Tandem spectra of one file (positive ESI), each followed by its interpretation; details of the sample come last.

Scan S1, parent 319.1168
127.0387 ... 12 [C6H7O3+]; 133.0645 ... 15 [C9H9O+]; 161.0593 ... 77 [C10H9O2+]; 162.0627 ... 4; 167.0698 ... 3; 193.0855 ... 69 [C11H13O3+]; 194.0891 ... 4; 203.0698 ... 100 [C12H11O3+]; 204.0732 ... 6; 272.0794 ... 4
Identity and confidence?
Best ion formula, uncertain: C17H19O6+. May be an in-source fragment. Confidence 0.76. Observed at 254 s.

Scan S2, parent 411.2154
93.0697 ... 75 [C7H9+]; 95.0853 ... 34 [C7H11+]; 121.0645 ... 100 [C8H9O+]; 139.0751 ... 35 [C8H11O2+]; 149.0594 ... 59 [C9H9O2+]; 157.1008 ... 56 [C12H13+]; 167.0700 ... 37 [C9H11O3+]; 209.1320 ... 34 [C16H17+]; 227.1424 ... 84 [C16H19O+]; 271.1317 ... 63 [C17H19O3+]
Annotation?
The ion is C25H31O5+. Confidence 1.00. Observed at 255 s.

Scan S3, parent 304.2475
74.0235 ... 27 [C2H4NO2+]; 81.0697 ... 7 [C6H9+]; 95.0853 ... 7 [C7H11+]; 113.0594 ... 16 [C6H9O2+]; 222.2211 ... 59 [C15H28N+ (CH6O4 lost)]; 240.2316 ... 46 [C15H30NO+ (CH2O2 + H2O lost)]; 244.0679 ... 8; 268.2265 ... 32 [C16H30NO2+ (2 H2O lost)]; 286.2369 ... 100 [C16H32NO3+ (H2O lost)]; 287.2401 ... 9
Identity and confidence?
C16H34NO4+; most likely C16H33NO4 as [M+H]+. No structure assigned. Confidence 0.99. Observed at 256 s.

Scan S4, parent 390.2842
74.0235 ... 28 [C2H4NO2+]; 81.0697 ... 13 [C6H9+]; 95.0853 ... 15 [C7H11+]; 149.0229 ... 19 [C8H5O3+]; 248.2366 ... 49 [C17H30N+]; 266.2472 ... 44 [C17H32NO+]; 294.2419 ... 30 [C18H32NO2+ (C2H8O4 lost)]; 312.2524 ... 100 [C18H34NO3+ (C2H6O3 lost)]; 330.2628 ... 58 [C18H36NO4+ (C2H4O2 lost)]; 390.2834 ... 24 [C20H40NO6+ precursor]
Which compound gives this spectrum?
C20H40NO6+; most likely C20H39NO6 as [M+H]+. No structure assigned. Confidence 0.99. Observed at 256 s.

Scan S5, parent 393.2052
93.0697 ... 38 [C7H9+]; 121.0645 ... 90 [C8H9O+]; 149.0593 ... 46 [C9H9O2+]; 157.1007 ... 31 [C12H13+]; 235.1474 ... 27 [C18H19+]; 239.1424 ... 27 [C17H19O+]; 271.1310 ... 29; 333.1838 ... 48 [C23H25O2+ (C2H4O2 lost)]; 375.1939 ... 39 [C25H27O3+ (H2O lost)]; 393.2047 ... 100 [C25H29O4+ precursor]
Annotation?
The ion is C25H29O4+. Confidence 1.00. Observed at 257 s.

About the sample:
Organism or sample type: Alternaria
Mass spectrometer: Q Exactive
Run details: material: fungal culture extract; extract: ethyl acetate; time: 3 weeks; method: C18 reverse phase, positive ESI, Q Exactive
Dataset: Chemical and Genetic Fungal Diversity
Keywords: LCMS, ALTERNARIA
